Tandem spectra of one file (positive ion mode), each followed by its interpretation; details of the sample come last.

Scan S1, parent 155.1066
81.070 / 14 = C6H9+ (C3H6O2 lost)
85.065 / 13 = C5H9O+ (C4H6O lost)
93.070 / 11 = C7H9+ (C2H6O2 lost)
95.049 / 35 = C6H7O+ (C3H8O lost)
95.086 / 37 = C7H11+ (C2H4O2 lost)
97.065 / 95 = C6H9O+ (C3H6O lost)
99.044 / 51 = C5H7O2+ (C4H8 lost)
109.065 / 27 = C7H9O+ (C2H6O lost)
109.101 / 11 = C8H13+ (CH2O2 lost)
111.044 / 18 = C6H7O2+ (C3H8 lost)
113.096 / 25 = C7H13O+ (C2H2O lost)
113.964 / 19
127.075 / 16 = C7H11O2+ (C2H4 lost)
131.974 / 12
132.019 / 15
137.096 / 20 = C9H13O+ (H2O lost)
147.033 / 12
155.107 / 100 = C9H15O2+ (precursor)
ID: Composition C9H15O2+; not identified further. (p = 1.00). tR 0.7 min.

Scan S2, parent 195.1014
79.054 / 4 = C6H7+ (C5H8O3 lost)
91.054 / 4 = C7H7+ (C4H8O3 lost)
93.070 / 6 = C7H9+ (C4H6O3 lost)
95.049 / 3 = C6H7O+ (C5H8O2 lost)
105.070 / 7 = C8H9+ (C3H6O3 lost)
107.086 / 34 = C8H11+ (C3H4O3 lost)
121.101 / 12 = C9H13+ (C2H2O3 lost)
131.085 / 25 = C10H11+ (CH2O2 + H2O lost)
133.101 / 7
135.080 / 22 = C9H11O+ (C2H4O2 lost)
149.012 / 4
149.096 / 44 = C10H13O+ (CH2O2 lost)
151.075 / 4 = C9H11O2+ (C2H4O lost)
153.091 / 7 = C9H13O2+ (C2H2O lost)
159.080 / 6 = C11H11O+ (2 H2O lost)
177.091 / 37 = C11H13O2+ (H2O lost)
184.018 / 5
195.101 / 100 = C11H15O3+ (precursor)
ID: Composition C11H15O3+; not identified further. (p = 1.00). tR 1.3 min.

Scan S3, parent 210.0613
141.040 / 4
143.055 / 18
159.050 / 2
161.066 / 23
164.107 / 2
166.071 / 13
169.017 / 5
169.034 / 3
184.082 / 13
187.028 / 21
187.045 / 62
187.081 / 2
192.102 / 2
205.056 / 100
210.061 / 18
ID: Unassigned. tR 0.7 min.

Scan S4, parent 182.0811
91.054 / 10 = C7H7+ (C2H5NO3 lost)
95.049 / 5 = C6H7O+ (C3H5NO2 lost)
119.049 / 23 = C8H7O+ (CH5NO2 lost)
123.044 / 37 = C7H7O2+ (C2H5NO lost)
131.019 / 4
133.053 / 7
136.076 / 100 = C8H10NO+ (CH2O2 lost)
147.044 / 18 = C9H7O2+ (H2O + NH3 lost)
151.063 / 5
154.035 / 5
159.050 / 6
164.070 / 6
164.107 / 4
165.055 / 36 = C9H9O3+ (NH3 lost)
172.045 / 3
177.042 / 4
177.060 / 4
182.080 / 15 = C9H12NO3+ (precursor)
ID: C9H11NO3, seen as [M+H]+. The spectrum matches Tyrosine, NC(Cc1ccc(O)cc1)C(=O)O (MSI level 2). tR 0.5 min.

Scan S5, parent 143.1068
79.054 / 7 = C6H7+ (C2H8O2 lost)
81.070 / 10 = C6H9+ (C2H6O2 lost)
83.049 / 26 = C5H7O+ (C3H8O lost)
83.086 / 20 = C6H11+ (C2H4O2 lost)
84.012 / 3
85.065 / 82 = C5H9O+ (C3H6O lost)
91.054 / 3
97.065 / 7 = C6H9O+ (C2H6O lost)
97.101 / 39 = C7H13+ (CH2O2 lost)
99.044 / 33 = C5H7O2+ (C3H8 lost)
102.022 / 26
105.070 / 3
107.086 / 100 = C8H11+ (2 H2O lost)
111.044 / 6
119.019 / 3
120.032 / 12
125.096 / 75 = C8H13O+ (H2O lost)
143.107 / 38 = C8H15O2+ (precursor)
ID: Likely formula C8H14O2 ([M+H]+, ion C8H15O2+). (p = 0.78). tR 0.8 min.

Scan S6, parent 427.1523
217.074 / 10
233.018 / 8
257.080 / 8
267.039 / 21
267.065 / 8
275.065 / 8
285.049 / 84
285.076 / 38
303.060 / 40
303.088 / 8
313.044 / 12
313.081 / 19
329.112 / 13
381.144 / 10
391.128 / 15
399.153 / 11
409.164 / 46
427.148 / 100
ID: Not annotated. tR 0.9 min.

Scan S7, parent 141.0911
81.070 / 10 = C6H9+ (C2H4O2 lost)
82.014 / 12
95.049 / 16 = C6H7O+ (C2H6O lost)
95.086 / 22 = C7H11+ (CH2O2 lost)
97.028 / 5 = C5H5O2+ (C3H8 lost)
97.065 / 100 = C6H9O+ (C2H4O lost)
99.044 / 10 = C5H7O2+ (C3H6 lost)
99.080 / 3
100.024 / 78
112.967 / 18
113.060 / 7 = C6H9O2+ (C2H4 lost)
117.946 / 8
118.035 / 34
123.080 / 11 = C8H11O+ (H2O lost)
130.977 / 6
135.956 / 9
136.045 / 3
141.091 / 16 = C8H13O2+ (precursor)
ID: Composition C8H13O2+; not identified further. (p = 0.99). tR 0.7 min.

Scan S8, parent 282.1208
84.960 / 4
132.997 / 2
153.040 / 2
164.057 / 43 = C6H6N5O+ (C5H10O3 lost)
189.044 / 2
192.052 / 9 = C7H6N5O2+ (C4H10O2 lost)
196.082 / 2
208.083 / 76 = C8H10N5O2+ (C3H6O2 lost)
211.056 / 9
214.938 / 2
236.078 / 41 = C9H10N5O3+ (C2H6O lost)
238.094 / 3
240.917 / 3
251.035 / 2
258.927 / 4
259.051 / 2
264.158 / 2
282.120 / 100 = C11H16N5O4+ (precursor)
ID: Likely formula C11H15N5O4 ([M+H]+, ion C11H16N5O4+). Class: Imidazopyrimidines. (p = 0.94). tR 0.7 min.

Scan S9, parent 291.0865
95.049 / 2 = C6H7O+ (C9H8O5 lost)
119.049 / 3 = C8H7O+ (C7H8O5 lost)
123.044 / 57 = C7H7O2+ (C8H8O4 lost)
139.039 / 100 = C7H7O3+ (C8H8O3 lost)
147.044 / 23 = C9H7O2+ (C6H8O4 lost)
151.039 / 3 = C8H7O3+ (C7H8O3 lost)
161.060 / 7 = C10H9O2+ (C5H6O4 lost)
163.039 / 2 = C9H7O3+ (C6H8O3 lost)
165.055 / 15 = C9H9O3+ (C6H6O3 lost)
179.070 / 5 = C10H11O3+ (C5H4O3 lost)
189.055 / 2 = C11H9O3+ (C4H6O3 lost)
207.065 / 12 = C11H11O4+ (C4H4O2 lost)
291.087 / 6 = C15H15O6+ (precursor)
ID: [M+H]+, C15H14O6, Oc1cc(O)c2c(c1)OC(c1ccc(O)c(O)c1)C(O)C2, epicatechin [level 2] Alternative with the same formula: 3`,4,4`,5,7-Pentahydroxyflavan (Oc1cc(O)c2c(c1)OC(c1ccc(O)c(O)c1)CC2O). tR 1.7 min.

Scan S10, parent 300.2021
87.044 / 7 = C4H7O2+
89.060 / 100 = C4H9O2+ (piece *CCOCCO)
133.086 / 44
177.112 / 15
204.933 / 8
222.944 / 8
283.175 / 32 = C12H27O7+ (NH3 lost)
ID: [M+NH4]+ of C12H26O7: Hexaethylene glycol, OCCOCCOCCOCCOCCOCCO. Class: Organooxygen compounds. (p = 0.93). tR 1.0 min.
Possible structures for C12H26O7 [M+NH4]+ (probability): 93% Hexaethylene glycol, OCCOCCOCCOCCOCCOCCO; 7% none of these

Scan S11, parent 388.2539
87.044 / 4
89.060 / 100 = C4H9O2+ (piece *CCOCCO)
133.086 / 62
177.112 / 17 = C8H17O4+ (piece *CCOCCOCCOCCO)
221.139 / 3
283.176 / 4
327.203 / 3
371.227 / 33 = C16H35O9+ (NH3 lost)
ID: [M+NH4]+ of C16H34O9: Octaethylene glycol, OCCOCCOCCOCCOCCOCCOCCOCCO. (p = 0.92). tR 1.4 min.
Possible structures for C16H34O9 [M+NH4]+ (probability): 92% Octaethylene glycol, OCCOCCOCCOCCOCCOCCOCCOCCO; 8% none of these

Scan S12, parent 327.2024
85.961 / 3
87.044 / 8 = C4H7O2+
89.060 / 100 = C4H9O2+ (piece *CCOCCO)
133.086 / 43
143.002 / 3
154.941 / 3
161.013 / 4
177.112 / 9 = C8H17O4+ (piece *CCOCCOCCOCCO)
198.967 / 7
213.042 / 3
223.064 / 4
241.075 / 7
273.038 / 5
283.015 / 3
ID: [M+H]+ of C14H30O8: heptaethylene glycol, OCCOCCOCCOCCOCCOCCOCCO. (p = 0.95). tR 1.4 min.
Possible structures for C14H30O8 [M+H]+ (probability): 95% heptaethylene glycol, OCCOCCOCCOCCOCCOCCOCCO; 5% none of these

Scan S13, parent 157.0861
83.049 / 5 = C5H7O+ (C3H6O2 lost)
85.028 / 4
93.070 / 22 = C7H9+ (CH2O2 + H2O lost)
97.065 / 32 = C6H9O+ (C2H4O2 lost)
99.044 / 100 = C5H7O2+ (C3H6O lost)
109.023 / 3
111.044 / 7 = C6H7O2+ (C2H6O lost)
111.080 / 27 = C7H11O+ (CH2O2 lost)
113.060 / 3
115.964 / 4
116.002 / 4
121.065 / 3
123.038 / 3
129.040 / 4
134.013 / 3
139.075 / 17 = C8H11O2+ (H2O lost)
142.078 / 3
157.086 / 33 = C8H13O3+ (precursor)
ID: Composition C8H13O3+; not identified further. (p = 1.00). tR 1.1 min.

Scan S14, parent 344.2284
87.044 / 11 = C4H7O2+
89.060 / 100 = C4H9O2+ (piece *CCOCCO)
120.014 / 2
133.086 / 55
164.176 / 2
175.096 / 2
177.112 / 13 = C8H17O4+ (piece *CCOCCOCCOCCO)
239.150 / 3
274.025 / 2
327.201 / 28 = C14H31O8+ (NH3 lost)
ID: [M+NH4]+ of C14H30O8: heptaethylene glycol, OCCOCCOCCOCCOCCOCCOCCO. Class: Organooxygen compounds. (p = 0.95). tR 1.3 min.
Possible structures for C14H30O8 [M+NH4]+ (probability): 95% heptaethylene glycol, OCCOCCOCCOCCOCCOCCOCCO; 5% none of these

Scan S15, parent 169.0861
81.034 / 6 = C5H5O+ (C4H8O2 lost)
81.070 / 4 = C6H9+ (C3H4O3 lost)
95.086 / 3
109.028 / 34 = C6H5O2+ (C3H8O lost)
109.065 / 30 = C7H9O+ (C2H4O2 lost)
111.008 / 6 = C5H3O3+ (C4H10 lost)
111.044 / 17 = C6H7O2+ (C3H6O lost)
118.035 / 3
123.080 / 13 = C8H11O+ (CH2O2 lost)
126.031 / 22 = C6H6O3+•
127.075 / 7 = C7H11O2+ (C2H2O lost)
128.019 / 8
141.055 / 100 = C7H9O3+ (C2H4 lost)
141.090 / 3
146.030 / 6
151.075 / 12 = C9H11O2+ (H2O lost)
154.026 / 9
169.087 / 6 = C9H13O3+ (precursor)
ID: Composition C9H13O3+; not identified further. (p = 1.00). tR 1.6 min.

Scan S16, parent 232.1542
84.960 / 10
85.029 / 100 = C4H5O2+ (C7H17NO2 lost)
86.097 / 5 = C5H12N+ (C6H10O4 lost)
88.122 / 3
94.065 / 10 = C6H8N+ (C5H14O4 lost)
95.044 / 3
95.060 / 6
144.101 / 4
167.996 / 3
173.081 / 19 = C8H13O4+ (C3H9N lost)
178.026 / 5
186.008 / 6
188.117 / 15
193.947 / 6
199.869 / 3
208.956 / 4
221.942 / 6
232.154 / 40 = C11H22NO4+ (precursor)
ID: Level 3: CAR 4:0 | C11H21NO4 | [M+H]+. tR 0.7 min.

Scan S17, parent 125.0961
79.054 / 11 = C6H7+ (C2H6O lost)
81.070 / 12 = C6H9+ (C2H4O lost)
83.049 / 38 = C5H7O+ (C3H6 lost)
83.086 / 3 = C6H11+ (C2H2O lost)
84.011 / 1
91.054 / 6 = C7H7+ (CH6O lost)
95.086 / 1
97.065 / 8 = C6H9O+ (C2H4 lost)
97.101 / 2 = C7H13+ (CO lost)
102.022 / 9
102.051 / 2
105.070 / 5
107.086 / 58 = C8H11+ (H2O lost)
109.065 / 4 = C7H9O+ (CH4 lost)
113.061 / 1
120.032 / 3
125.096 / 100 = C8H13O+ (precursor)
ID: Composition C8H13O+; not identified further. Class: Organooxygen compounds. Possibly formed in the source. (p = 1.00). tR 0.8 min.

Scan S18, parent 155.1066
79.054 / 5 = C6H7+ (C3H8O2 lost)
81.070 / 10 = C6H9+ (C3H6O2 lost)
83.049 / 4 = C5H7O+ (C4H8O lost)
85.065 / 11 = C5H9O+ (C4H6O lost)
93.070 / 14 = C7H9+ (C2H6O2 lost)
95.049 / 20 = C6H7O+ (C3H8O lost)
95.086 / 32 = C7H11+ (C2H4O2 lost)
97.065 / 73 = C6H9O+ (C3H6O lost)
99.044 / 100 = C5H7O2+ (C4H8 lost)
109.065 / 19 = C7H9O+ (C2H6O lost)
109.101 / 18 = C8H13+ (CH2O2 lost)
111.044 / 10 = C6H7O2+ (C3H8 lost)
111.080 / 9 = C7H11O+ (C2H4O lost)
113.964 / 15
131.974 / 7
137.060 / 5
137.096 / 20 = C9H13O+ (H2O lost)
155.107 / 100 = C9H15O2+ (precursor)
ID: Composition C9H15O2+; not identified further. (p = 1.00). tR 1.3 min.

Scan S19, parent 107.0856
79.054 / 58 = C6H7+ (C2H4 lost)
91.054 / 100 = C7H7+ (CH4 lost)
92.062 / 3
95.049 / 6
105.070 / 43
107.085 / 98 = C8H11+ (precursor)
ID: Composition C8H11+; not identified further. (p = 1.00). tR 0.9 min.

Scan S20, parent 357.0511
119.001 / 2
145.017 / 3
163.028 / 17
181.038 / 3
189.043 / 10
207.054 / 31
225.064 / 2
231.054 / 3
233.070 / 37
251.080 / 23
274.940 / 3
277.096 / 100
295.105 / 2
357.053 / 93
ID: Unassigned. tR 0.6 min.

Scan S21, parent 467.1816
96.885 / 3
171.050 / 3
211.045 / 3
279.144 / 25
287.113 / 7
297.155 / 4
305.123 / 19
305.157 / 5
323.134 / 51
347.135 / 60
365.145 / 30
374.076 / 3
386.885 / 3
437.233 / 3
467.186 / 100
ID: Unknown. tR 1.6 min.

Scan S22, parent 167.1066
79.054 / 20 = C6H7+ (C4H8O2 lost)
81.070 / 37 = C6H9+ (C4H6O2 lost)
84.960 / 97
91.054 / 12 = C7H7+ (C3H8O2 lost)
93.070 / 15 = C7H9+ (C3H6O2 lost)
97.101 / 22 = C7H13+ (C3H2O2 lost)
102.970 / 17
107.085 / 70 = C8H11+ (C2H4O2 lost)
109.065 / 100 = C7H9O+ (C3H6O lost)
120.981 / 11
121.101 / 30 = C9H13+ (CH2O2 lost)
123.080 / 17 = C8H11O+ (C2H4O lost)
125.060 / 10 = C7H9O2+ (C3H6 lost)
125.096 / 56 = C8H13O+ (C2H2O lost)
131.086 / 24 = C10H11+ (2 H2O lost)
139.075 / 16 = C8H11O2+ (C2H4 lost)
149.096 / 56 = C10H13O+ (H2O lost)
167.107 / 94 = C10H15O2+ (precursor)
ID: Composition C10H15O2+; not identified further. (p = 1.00). tR 1.4 min.

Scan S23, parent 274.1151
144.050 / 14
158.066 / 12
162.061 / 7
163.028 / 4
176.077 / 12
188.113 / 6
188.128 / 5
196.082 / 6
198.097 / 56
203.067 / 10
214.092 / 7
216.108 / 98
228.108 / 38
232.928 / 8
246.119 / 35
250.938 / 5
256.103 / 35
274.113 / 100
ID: No annotation. tR 0.6 min.

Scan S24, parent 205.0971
118.065 / 14 = C8H8N+ (C3H5NO2 lost)
132.081 / 7 = C9H10N+ (C2H3NO2 lost)
142.065 / 2 = C10H8N+ (CH5NO2 lost)
144.081 / 18 = C10H10N+ (CH3NO2 lost)
146.060 / 100 = C9H8NO+ (C2H5NO lost)
159.051 / 3
159.092 / 10 = C10H11N2+ (CH2O2 lost)
161.048 / 3
170.060 / 6 = C11H8NO+ (H2O + NH3 lost)
173.082 / 4
187.028 / 10
188.071 / 100 = C11H10NO2+ (NH3 lost)
205.095 / 3 = C11H13N2O2+ (precursor)
ID: Tryptophan, C11H12N2O2, [M+H]+, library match (level 2). SMILES c1(CC(N)C(=O)O)c[nH]c2ccccc12 The spectrum does not separate it from O=C(O)CNCc1c[nH]c2ccccc12. tR 0.9 min.

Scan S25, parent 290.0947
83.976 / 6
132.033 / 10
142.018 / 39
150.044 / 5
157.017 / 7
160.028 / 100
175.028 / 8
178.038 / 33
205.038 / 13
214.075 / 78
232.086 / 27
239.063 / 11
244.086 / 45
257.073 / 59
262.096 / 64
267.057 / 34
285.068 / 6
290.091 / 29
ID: Unknown. tR 0.6 min.

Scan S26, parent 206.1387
76.076 / 100 = C3H10NO+ (C6H10O3 lost)
84.044 / 2 = C4H6NO+ (C5H14O3 lost)
85.065 / 6 = C5H9O+ (C4H11NO3 lost)
86.060 / 2 = C4H8NO+ (C5H12O3 lost)
95.049 / 6 = C6H7O+ (C3H13NO3 lost)
102.055 / 28 = C4H8NO2+ (piece *C(=O)NCCCO)
103.075 / 7 = C5H11O2+ (piece *C(O)C(C)(C)CO)
152.107 / 2 = C9H14NO+ (3 H2O lost)
170.117 / 23 = C9H16NO2+ (2 H2O lost)
188.128 / 46 = C9H18NO3+ (H2O lost)
206.139 / 82 = C9H20NO4+ (precursor)
ID: Neutral formula C9H19NO4 ([M+H]+); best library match Dexpanthenol, SMILES CC(C)(CO)C(O)C(=O)NCCCO. tR 0.5 min.

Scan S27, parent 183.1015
81.070 / 4
93.070 / 4
95.049 / 5 = C6H7O+ (C4H8O2 lost)
95.086 / 8 = C7H11+ (C3H4O3 lost)
97.065 / 5 = C6H9O+ (C4H6O2 lost)
99.044 / 100 = C5H7O2+ (C5H8O lost)
109.065 / 3
109.101 / 3
119.085 / 4 = C9H11+ (CH2O2 + H2O lost)
123.080 / 17 = C8H11O+ (C2H4O2 lost)
125.060 / 11 = C7H9O2+ (C3H6O lost)
127.075 / 21 = C7H11O2+ (C3H4O lost)
137.096 / 12 = C9H13O+ (CH2O2 lost)
141.091 / 10 = C8H13O2+ (C2H2O lost)
147.080 / 5 = C10H11O+ (2 H2O lost)
155.107 / 25 = C9H15O2+ (CO lost)
165.091 / 20 = C10H13O2+ (H2O lost)
183.102 / 65 = C10H15O3+ (precursor)
ID: Composition C10H15O3+; not identified further. (p = 1.00). tR 1.3 min.

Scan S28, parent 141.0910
81.070 / 6 = C6H9+ (C2H4O2 lost)
82.014 / 4
85.028 / 2
95.049 / 3
95.086 / 17 = C7H11+ (CH2O2 lost)
97.065 / 100 = C6H9O+ (C2H4O lost)
99.080 / 2
100.024 / 41
112.967 / 5
113.096 / 4
117.946 / 3
118.035 / 17
123.080 / 9 = C8H11O+ (H2O lost)
130.977 / 2
135.956 / 3
141.091 / 14 = C8H13O2+ (precursor)
ID: Composition C8H13O2+; not identified further. (p = 0.99). tR 1.1 min.

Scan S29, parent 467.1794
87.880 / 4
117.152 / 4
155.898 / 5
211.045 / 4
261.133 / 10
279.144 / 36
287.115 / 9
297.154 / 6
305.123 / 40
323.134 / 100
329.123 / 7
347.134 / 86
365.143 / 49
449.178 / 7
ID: Not annotated. tR 1.7 min.

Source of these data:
Organism listed for the study: Homo sapiens
Instrument: Q Exactive
Material: surface swab
Setting: house
Extract: ethanol
Title: Homechem LCMS data
